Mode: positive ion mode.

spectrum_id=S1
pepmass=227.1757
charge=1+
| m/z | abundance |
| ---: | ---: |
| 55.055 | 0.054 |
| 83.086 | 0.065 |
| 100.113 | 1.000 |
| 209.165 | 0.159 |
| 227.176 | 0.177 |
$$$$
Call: The ion is C12H23N2O2+. Estimated probability 1.00. Elutes at 59 s.
Peak formulas, by exact mass: 227.176 precursor; 209.165 C12H21N2O+ (H2O lost); 100.113 C6H14N+ (C6H9NO2 lost); 83.086 C6H11+ (C6H12N2O2 lost); 55.055 C4H7+ (C8H16N2O2 lost)

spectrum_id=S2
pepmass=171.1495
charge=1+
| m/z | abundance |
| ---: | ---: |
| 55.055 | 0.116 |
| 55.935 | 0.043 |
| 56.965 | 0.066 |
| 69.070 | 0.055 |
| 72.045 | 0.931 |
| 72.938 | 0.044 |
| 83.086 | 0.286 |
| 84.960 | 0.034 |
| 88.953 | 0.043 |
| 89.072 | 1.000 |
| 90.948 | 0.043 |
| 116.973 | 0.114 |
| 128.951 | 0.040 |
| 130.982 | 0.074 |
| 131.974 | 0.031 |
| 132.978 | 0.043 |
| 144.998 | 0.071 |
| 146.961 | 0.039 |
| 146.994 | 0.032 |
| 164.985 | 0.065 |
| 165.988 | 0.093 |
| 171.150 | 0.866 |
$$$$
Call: Likely formula C9H18N2O ([M+H]+, ion C9H19N2O+). Estimated probability 0.91. Elutes at 59 s.
Peak formulas, by exact mass: 171.150 precursor; 89.072 C3H9N2O+ (C6H10 lost); 83.086 C6H11+ (C3H8N2O lost); 72.045 C3H6NO+ (C6H13N lost); 69.070 C5H9+ (C4H10N2O lost); 55.055 C4H7+ (C5H12N2O lost)
Candidates for C9H18N2O [M+H]+, with the chance of each: 3-Cyclohexyl-1,1-dimethylurea, CN(C)C(=O)NC1CCCCC1, p=26%; none of these, p=74%

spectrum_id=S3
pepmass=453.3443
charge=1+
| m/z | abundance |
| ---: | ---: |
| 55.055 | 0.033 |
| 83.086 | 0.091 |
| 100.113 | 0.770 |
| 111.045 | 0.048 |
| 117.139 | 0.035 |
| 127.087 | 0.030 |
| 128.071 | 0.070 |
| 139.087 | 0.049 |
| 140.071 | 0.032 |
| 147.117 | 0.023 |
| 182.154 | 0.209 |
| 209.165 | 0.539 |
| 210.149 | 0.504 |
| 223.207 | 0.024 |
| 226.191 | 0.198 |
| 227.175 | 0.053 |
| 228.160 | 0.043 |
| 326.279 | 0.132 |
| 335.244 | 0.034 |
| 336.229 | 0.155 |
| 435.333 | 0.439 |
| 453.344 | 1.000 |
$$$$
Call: The ion is C24H45N4O4+. Class: Lactams. Estimated probability 1.00. Elutes at 64 s.
Peak formulas, by exact mass: 453.344 precursor; 336.229 C18H30N3O3+ (C6H15NO lost); 228.160 C12H22NO3+; 227.175 C12H23N2O2+; 226.191 C12H24N3O+; 210.149 C12H20NO2+; 209.165 C12H21N2O+; 182.154 C11H20NO+; 140.071 C7H10NO2+; 139.087 C7H11N2O+; 128.071 C6H10NO2+; 117.139 C6H17N2+; 111.045 C6H7O2+; 100.113 C6H14N+; 83.086 C6H11+; 55.055 C4H7+

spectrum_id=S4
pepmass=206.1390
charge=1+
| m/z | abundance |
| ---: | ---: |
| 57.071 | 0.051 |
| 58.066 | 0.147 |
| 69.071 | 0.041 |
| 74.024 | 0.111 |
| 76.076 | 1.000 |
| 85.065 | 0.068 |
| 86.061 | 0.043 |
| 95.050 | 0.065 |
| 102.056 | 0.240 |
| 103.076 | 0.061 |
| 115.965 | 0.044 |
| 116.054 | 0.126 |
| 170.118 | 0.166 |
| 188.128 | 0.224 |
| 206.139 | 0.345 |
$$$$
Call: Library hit: Dexpanthenol; C9H19NO4; [M+H]+; CC(C)(CO)C(O)C(=O)NCCCO. Stereochemistry is not determined. Class: Fatty Acyls. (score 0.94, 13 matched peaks). Elutes at 91 s.
Peak formulas, by exact mass: 206.139 precursor; 188.128 C9H18NO3+ (H2O lost); 170.118 C9H16NO2+ (2 H2O lost); 103.076 C5H11O2+ (C4H9NO2 lost); 102.056 C4H8NO2+ (C5H12O2 lost); 95.050 C6H7O+ (C3H13NO3 lost); 86.061 C4H8NO+ (C5H12O3 lost); 85.065 C5H9O+ (C4H11NO3 lost); 76.076 C3H10NO+ (C6H10O3 lost); 74.024 C2H4NO2+ (C7H16O2 lost); 69.071 C5H9+ (C4H11NO4 lost); 58.066 C3H8N+ (C6H12O4 lost); 57.071 C4H9+ (C5H11NO4 lost)

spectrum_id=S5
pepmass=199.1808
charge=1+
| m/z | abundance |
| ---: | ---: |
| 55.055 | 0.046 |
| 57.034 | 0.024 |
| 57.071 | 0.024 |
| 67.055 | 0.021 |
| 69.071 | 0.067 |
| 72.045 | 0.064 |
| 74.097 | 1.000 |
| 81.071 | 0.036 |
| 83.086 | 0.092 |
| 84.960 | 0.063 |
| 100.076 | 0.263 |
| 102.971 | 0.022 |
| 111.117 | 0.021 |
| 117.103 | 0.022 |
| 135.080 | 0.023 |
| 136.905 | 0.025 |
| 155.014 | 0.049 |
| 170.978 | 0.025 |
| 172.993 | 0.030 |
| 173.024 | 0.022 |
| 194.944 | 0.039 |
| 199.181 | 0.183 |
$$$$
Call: Likely formula C11H22N2O ([M+H]+, ion C11H23N2O+). Class: Organic carbonic acids and derivatives. Estimated probability 0.93. Elutes at 93 s.
Peak formulas, by exact mass: 199.181 precursor; 100.076 C5H10NO+ (C6H13N lost); 83.086 C6H11+ (C5H12N2O lost); 74.097 C4H12N+ (C7H11NO lost); 72.045 C3H6NO+ (C8H17N lost); 69.071 C5H9+ (C6H14N2O lost); 55.055 C4H7+ (C7H16N2O lost)
Candidates for C11H22N2O [M+H]+, with the chance of each: 3-cyclohexyl-1,1-diethylurea, CCN(CC)C(=O)NC1CCCCC1, p=20%; none of these, p=80%

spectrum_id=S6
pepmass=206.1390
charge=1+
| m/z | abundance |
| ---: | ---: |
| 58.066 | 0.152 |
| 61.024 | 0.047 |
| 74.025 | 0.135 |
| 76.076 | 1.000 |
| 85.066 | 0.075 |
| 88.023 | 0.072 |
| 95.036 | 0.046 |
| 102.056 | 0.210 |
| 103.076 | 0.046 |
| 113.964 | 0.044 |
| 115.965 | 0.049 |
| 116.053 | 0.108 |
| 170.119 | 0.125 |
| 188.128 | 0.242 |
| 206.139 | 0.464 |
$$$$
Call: Neutral formula C9H19NO4 ([M+H]+); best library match Dexpanthenol, SMILES N(CCCO)C(=O)C(O)C(C)(C)CO. Isomers are not excluded. Class: Lipids and lipid-like molecules > Fatty Acyls. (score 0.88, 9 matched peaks). Elutes at 113 s.
Peak formulas, by exact mass: 206.139 precursor; 170.119 C9H16NO2+ (2 H2O lost); 103.076 C5H11O2+ (C4H9NO2 lost); 102.056 C4H8NO2+ (C5H12O2 lost); 85.066 C5H9O+ (C4H11NO3 lost); 76.076 C3H10NO+ (C6H10O3 lost); 74.025 C2H4NO2+ (C7H16O2 lost); 58.066 C3H8N+ (C6H12O4 lost)

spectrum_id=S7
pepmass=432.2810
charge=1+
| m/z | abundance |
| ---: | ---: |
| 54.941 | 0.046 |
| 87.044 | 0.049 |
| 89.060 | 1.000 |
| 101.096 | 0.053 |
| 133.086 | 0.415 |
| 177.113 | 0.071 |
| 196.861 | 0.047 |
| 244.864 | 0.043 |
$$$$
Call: [M+NH4]+ of C18H38O10: Nonaethylene glycol, OCCOCCOCCOCCOCCOCCOCCOCCOCCO, or an isomer much like it. Class: Organooxygen compounds. Estimated probability 0.92. Elutes at 287 s.
Peak formulas, by exact mass: 177.113 C8H17O4+; 133.086 C6H13O3+; 101.096 C6H13O+; 89.060 C4H9O2+; 87.044 C4H7O2+
Candidates for C18H38O10 [M+NH4]+, with the chance of each: Nonaethylene glycol, OCCOCCOCCOCCOCCOCCOCCOCCOCCO, p=43%; none of these, p=57%

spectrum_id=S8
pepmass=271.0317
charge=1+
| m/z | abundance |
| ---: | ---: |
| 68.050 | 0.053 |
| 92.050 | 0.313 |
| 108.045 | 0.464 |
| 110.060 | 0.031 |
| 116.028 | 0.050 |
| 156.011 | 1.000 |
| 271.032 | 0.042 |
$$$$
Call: [M+H]+ of sulfamethizole (C9H10N4O2S2); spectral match. Cc1nnc(NS(=O)(=O)c2ccc(N)cc2)s1 Regioisomers cannot be ruled out by MS2. Compound class: Benzenoids > Benzene and substituted derivatives. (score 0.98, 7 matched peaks). Elutes at 330 s.
Peak formulas, by exact mass: 271.032 precursor; 156.011 C6H6NO2S+ (C3H5N3S lost); 116.028 C3H6N3S+ (C6H5NO2S lost); 110.060 C6H8NO+ (C3H3N3OS2 lost); 108.045 C6H6NO+ (C3H5N3OS2 lost); 92.050 C6H6N+ (C3H5N3O2S2 lost); 68.050 C4H6N+

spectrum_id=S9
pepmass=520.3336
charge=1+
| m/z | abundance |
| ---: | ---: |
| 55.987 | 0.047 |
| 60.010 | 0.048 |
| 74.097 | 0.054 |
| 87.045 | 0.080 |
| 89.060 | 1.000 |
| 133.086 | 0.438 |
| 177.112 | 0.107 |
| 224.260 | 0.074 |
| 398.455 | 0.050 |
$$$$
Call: undecaethylene glycol, OCCOCCOCCOCCOCCOCCOCCOCCOCCOCCOCCO; C22H46O12, [M+NH4]+. No standard was run. Class: Organooxygen compounds. Estimated probability 0.94. Elutes at 341 s.
Peak formulas, by exact mass: 133.086 C6H13O3+; 89.060 C4H9O2+; 87.045 C4H7O2+
Candidates for C22H46O12 [M+NH4]+, with the chance of each: undecaethylene glycol, OCCOCCOCCOCCOCCOCCOCCOCCOCCOCCOCCO, p=94%; none of these, p=6%

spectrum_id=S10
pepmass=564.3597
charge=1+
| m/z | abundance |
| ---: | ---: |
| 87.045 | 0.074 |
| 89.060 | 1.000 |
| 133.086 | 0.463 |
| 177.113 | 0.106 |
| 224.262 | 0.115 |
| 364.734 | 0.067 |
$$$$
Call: dodecaethylene glycol, OCCOCCOCCOCCOCCOCCOCCOCCOCCOCCOCCOCCO; C24H50O13, [M+NH4]+. No standard was run. Class: Organooxygen compounds. Estimated probability 0.96. Elutes at 360 s.
Peak formulas, by exact mass: 177.113 C8H17O4+; 133.086 C6H13O3+; 89.060 C4H9O2+; 87.045 C4H7O2+
Candidates for C24H50O13 [M+NH4]+, with the chance of each: dodecaethylene glycol, OCCOCCOCCOCCOCCOCCOCCOCCOCCOCCOCCOCCO, p=96%; none of these, p=4%

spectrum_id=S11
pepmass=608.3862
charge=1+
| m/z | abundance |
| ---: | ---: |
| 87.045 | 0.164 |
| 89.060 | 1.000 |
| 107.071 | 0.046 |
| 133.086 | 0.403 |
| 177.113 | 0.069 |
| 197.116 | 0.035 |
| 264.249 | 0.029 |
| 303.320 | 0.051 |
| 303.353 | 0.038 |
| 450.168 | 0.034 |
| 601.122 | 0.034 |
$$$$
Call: HO-PEG13-OH, OCCOCCOCCOCCOCCOCCOCCOCCOCCOCCOCCOCCOCCO; C26H54O14, [M+NH4]+. No standard was run. Class: Organooxygen compounds. Estimated probability 0.95. Elutes at 366 s.
Peak formulas, by exact mass: 177.113 C8H17O4+; 133.086 C6H13O3+; 107.071 C4H11O3+; 89.060 C4H9O2+; 87.045 C4H7O2+
Candidates for C26H54O14 [M+NH4]+, with the chance of each: HO-PEG13-OH, OCCOCCOCCOCCOCCOCCOCCOCCOCCOCCOCCOCCOCCO, p=95%; none of these, p=5%

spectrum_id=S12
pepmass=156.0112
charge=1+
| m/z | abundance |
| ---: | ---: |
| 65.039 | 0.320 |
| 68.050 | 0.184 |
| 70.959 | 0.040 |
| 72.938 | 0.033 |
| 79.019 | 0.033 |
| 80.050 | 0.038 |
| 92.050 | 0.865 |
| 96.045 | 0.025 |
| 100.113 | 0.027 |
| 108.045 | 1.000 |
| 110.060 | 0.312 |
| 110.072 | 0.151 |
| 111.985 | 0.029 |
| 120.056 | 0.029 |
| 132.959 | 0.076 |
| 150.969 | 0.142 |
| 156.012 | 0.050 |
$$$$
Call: The ion is C6H6NO2S+. Class: Benzene and substituted derivatives. Estimated probability 1.00. Elutes at 376 s.
Peak formulas, by exact mass: 156.012 precursor; 108.045 C6H6NO+ (OS lost); 92.050 C6H6N+ (O2S lost); 68.050 C4H6N+ (C2O2S lost); 65.039 C5H5+ (CHNO2S lost)

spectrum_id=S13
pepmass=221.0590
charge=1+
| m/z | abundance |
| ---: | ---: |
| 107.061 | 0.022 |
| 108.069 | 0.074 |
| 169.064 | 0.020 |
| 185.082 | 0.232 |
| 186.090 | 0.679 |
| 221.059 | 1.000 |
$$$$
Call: Likely formula C10H9ClN4 ([M+H]+, ion C10H10ClN4+). Estimated probability 0.98. Elutes at 378 s.
Peak formulas, by exact mass: 221.059 precursor; 186.090 C10H10N4+•; 185.082 C10H9N4+ (HCl lost); 108.069 C6H8N2+•
Candidates for C10H9ClN4 [M+H]+, with the chance of each: 4-N-(6-chloropyridazin-3-yl)benzene-1,4-diamine, Nc1ccc(Nc2ccc(Cl)nn2)cc1, p=29%; 4-N-(5-chloropyrimidin-2-yl)benzene-1,4-diamine, Nc1ccc(Nc2ncc(Cl)cn2)cc1, p=4%; Nc1ccc(Nc2nccc(Cl)n2)cc1 (in silico), p=3%; none of these, p=64%

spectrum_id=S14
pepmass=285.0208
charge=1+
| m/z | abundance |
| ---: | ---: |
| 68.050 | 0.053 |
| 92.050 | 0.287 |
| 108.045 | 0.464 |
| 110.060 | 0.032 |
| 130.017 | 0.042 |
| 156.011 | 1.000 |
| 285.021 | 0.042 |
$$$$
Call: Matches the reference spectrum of Sulfachloropyridazine. Formula C10H9ClN4O2S, ion [M+H]+, structure Nc1ccc(S(=O)(=O)Nc2ccc(Cl)nn2)cc1. Belongs to Benzene and substituted derivatives. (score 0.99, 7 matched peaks). Elutes at 381 s.
Peak formulas, by exact mass: 285.021 precursor; 156.011 C6H6NO2S+ (C4H4ClN3 lost); 130.017 C4H5ClN3+ (C6H5NO2S lost); 110.060 C6H8NO+ (C4H2ClN3OS lost); 108.045 C6H6NO+ (C4H4ClN3OS lost); 92.050 C6H6N+ (C4H4ClN3O2S lost); 68.050 C4H6N+

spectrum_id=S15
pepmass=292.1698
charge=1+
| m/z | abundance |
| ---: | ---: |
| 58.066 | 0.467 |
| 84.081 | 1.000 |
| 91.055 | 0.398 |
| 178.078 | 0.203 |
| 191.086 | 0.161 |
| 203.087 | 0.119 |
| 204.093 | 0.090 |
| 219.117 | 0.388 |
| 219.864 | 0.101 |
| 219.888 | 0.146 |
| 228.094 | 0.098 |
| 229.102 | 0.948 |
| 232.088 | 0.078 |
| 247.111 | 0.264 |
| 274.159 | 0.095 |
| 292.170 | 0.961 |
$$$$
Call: Likely formula C20H21NO ([M+H]+, ion C20H22NO+). Class: Dibenzocycloheptenes. Estimated probability 0.91. Elutes at 396 s.
Peak formulas, by exact mass: 292.170 precursor; 229.102 C18H13+ (C2H9NO lost); 219.117 C17H15+ (C3H7NO lost); 203.087 C16H11+ (C4H11NO lost); 191.086 C15H11+ (C5H11NO lost); 178.078 C14H10+•; 91.055 C7H7+; 84.081 C5H10N+; 58.066 C3H8N+
Candidates for C20H21NO [M+H]+, with the chance of each: CN(C)CCC=C1c2ccccc2C2OC2c2ccccc21, p=24%; CN(C)CCC=C1c2ccccc2CC(=O)c2ccccc21 (in silico), p=14%; none of these, p=62%

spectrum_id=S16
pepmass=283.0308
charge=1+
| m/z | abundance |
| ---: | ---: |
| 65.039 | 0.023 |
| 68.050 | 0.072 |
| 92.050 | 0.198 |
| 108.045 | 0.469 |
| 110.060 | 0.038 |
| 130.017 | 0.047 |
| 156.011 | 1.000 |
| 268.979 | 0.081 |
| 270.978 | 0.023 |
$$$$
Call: Likely formula C12H11ClN2O2S ([M+H]+, ion C12H12ClN2O2S+). Class: Benzene and substituted derivatives. Estimated probability 0.98. Elutes at 401 s.
Peak formulas, by exact mass: 156.011 C6H6NO2S+ (C6H6ClN lost); 108.045 C6H6NO+ (C6H6ClNOS lost); 92.050 C6H6N+ (C6H6ClNO2S lost); 68.050 C4H6N+
Candidates for C12H11ClN2O2S [M+H]+, with the chance of each: 4-amino-N-(2-chlorophenyl)benzenesulfonamide, Nc1ccc(S(=O)(=O)Nc2ccccc2Cl)cc1, p=8%; 4-amino-N-(4-chlorophenyl)benzenesulfonamide, Nc1ccc(S(=O)(=O)Nc2ccc(Cl)cc2)cc1, p=7%; 4-amino-N-(3-chlorophenyl)benzenesulfonamide, Nc1ccc(S(=O)(=O)Nc2cccc(Cl)c2)cc1, p=6%; none of these, p=79%

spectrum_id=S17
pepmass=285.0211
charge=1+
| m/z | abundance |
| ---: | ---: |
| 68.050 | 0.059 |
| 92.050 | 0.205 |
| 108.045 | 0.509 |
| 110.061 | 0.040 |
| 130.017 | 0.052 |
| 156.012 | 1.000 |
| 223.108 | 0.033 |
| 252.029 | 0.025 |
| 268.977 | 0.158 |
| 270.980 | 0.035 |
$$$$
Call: Level 2: Sulfachloropyridazine | C10H9ClN4O2S | [M+H]+ | c1cc(N)ccc1S(=O)(=O)Nc1ccc(Cl)nn1 Isomers are not excluded. Class: Benzenoids / Benzene and substituted derivatives. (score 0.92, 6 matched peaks). Elutes at 406 s.
Peak formulas, by exact mass: 156.012 C6H6NO2S+ (C4H4ClN3 lost); 130.017 C4H5ClN3+ (C6H5NO2S lost); 110.061 C6H8NO+ (C4H2ClN3OS lost); 108.045 C6H6NO+ (C4H4ClN3OS lost); 92.050 C6H6N+ (C4H4ClN3O2S lost); 68.050 C4H6N+

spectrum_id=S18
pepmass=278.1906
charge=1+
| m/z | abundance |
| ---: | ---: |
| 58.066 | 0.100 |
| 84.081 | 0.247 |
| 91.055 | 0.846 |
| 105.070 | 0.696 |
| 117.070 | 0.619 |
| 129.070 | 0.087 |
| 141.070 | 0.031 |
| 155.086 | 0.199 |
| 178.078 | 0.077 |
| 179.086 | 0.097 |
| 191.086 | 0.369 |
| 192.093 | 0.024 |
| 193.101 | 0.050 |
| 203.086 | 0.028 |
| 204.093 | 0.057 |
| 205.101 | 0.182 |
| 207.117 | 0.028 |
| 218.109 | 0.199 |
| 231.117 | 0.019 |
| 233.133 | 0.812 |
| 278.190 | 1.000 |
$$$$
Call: The ion is C20H24N+. Class: Dibenzocycloheptenes. Estimated probability 1.00. Elutes at 458 s.
Peak formulas, by exact mass: 278.190 precursor; 233.133 C18H17+ (C2H7N lost); 218.109 C17H14+•; 205.101 C16H13+ (C4H11N lost); 193.101 C15H13+ (C5H11N lost); 191.086 C15H11+ (C5H13N lost); 179.086 C14H11+ (C6H13N lost); 155.086 C12H11+ (C8H13N lost); 129.070 C10H9+ (C10H15N lost); 117.070 C9H9+ (C11H15N lost); 105.070 C8H9+ (C12H15N lost); 91.055 C7H7+ (C13H17N lost); 84.081 C5H10N+ (C15H14 lost); 58.066 C3H8N+

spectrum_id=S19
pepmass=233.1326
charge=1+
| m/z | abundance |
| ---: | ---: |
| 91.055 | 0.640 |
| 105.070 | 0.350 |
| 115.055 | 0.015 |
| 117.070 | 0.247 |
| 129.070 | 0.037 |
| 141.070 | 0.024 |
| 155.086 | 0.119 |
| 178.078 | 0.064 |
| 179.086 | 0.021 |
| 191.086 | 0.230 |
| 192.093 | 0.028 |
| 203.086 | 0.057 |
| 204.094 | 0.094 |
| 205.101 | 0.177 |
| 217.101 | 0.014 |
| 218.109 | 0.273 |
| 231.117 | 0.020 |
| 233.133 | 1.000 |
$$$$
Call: The ion is C18H17+. Estimated probability 1.00. Elutes at 465 s.
Peak formulas, by exact mass: 233.133 precursor; 218.109 C17H14+•; 205.101 C16H13+ (C2H4 lost); 204.094 C16H12+•; 203.086 C16H11+ (C2H6 lost); 191.086 C15H11+ (C3H6 lost); 178.078 C14H10+•; 155.086 C12H11+ (C6H6 lost); 129.070 C10H9+ (C8H8 lost); 117.070 C9H9+ (C9H8 lost); 105.070 C8H9+ (C10H8 lost); 91.055 C7H7+ (C11H10 lost)
Candidates, with the chance of each: C=CC=C1c2ccccc2CCc2ccccc21 as [M+H]+, p=11%; OCCC=C1c2ccccc2CCc2ccccc21 as [M+H-H2O]+, p=3%; none of these, p=86%

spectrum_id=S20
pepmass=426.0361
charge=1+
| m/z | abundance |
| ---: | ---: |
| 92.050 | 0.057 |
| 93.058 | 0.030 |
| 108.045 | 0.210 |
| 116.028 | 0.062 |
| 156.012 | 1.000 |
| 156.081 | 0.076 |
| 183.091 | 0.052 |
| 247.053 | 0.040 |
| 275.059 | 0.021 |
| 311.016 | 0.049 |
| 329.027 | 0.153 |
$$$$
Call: Likely formula C15H15N5O4S3 ([M+H]+, ion C15H16N5O4S3+). Class: Benzene and substituted derivatives. Estimated probability 1.00. Elutes at 469 s.
Peak formulas, by exact mass: 329.027 C10H11N5O4S2+•; 156.081 C11H10N+; 156.012 C6H6NO2S+; 116.028 C3H6N3S+; 108.045 C6H6NO+; 92.050 C6H6N+
Candidates for C15H15N5O4S3 [M+H]+, with the chance of each: Cc1nnc(NS(=O)(=O)c2ccc(NS(=O)(=O)c3ccc(N)cc3)cc2)s1 (in silico), p=22%; none of these, p=78%

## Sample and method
Acquired on: Q Exactive HF
Run details: run type: pooled QC; method: native setup
Project: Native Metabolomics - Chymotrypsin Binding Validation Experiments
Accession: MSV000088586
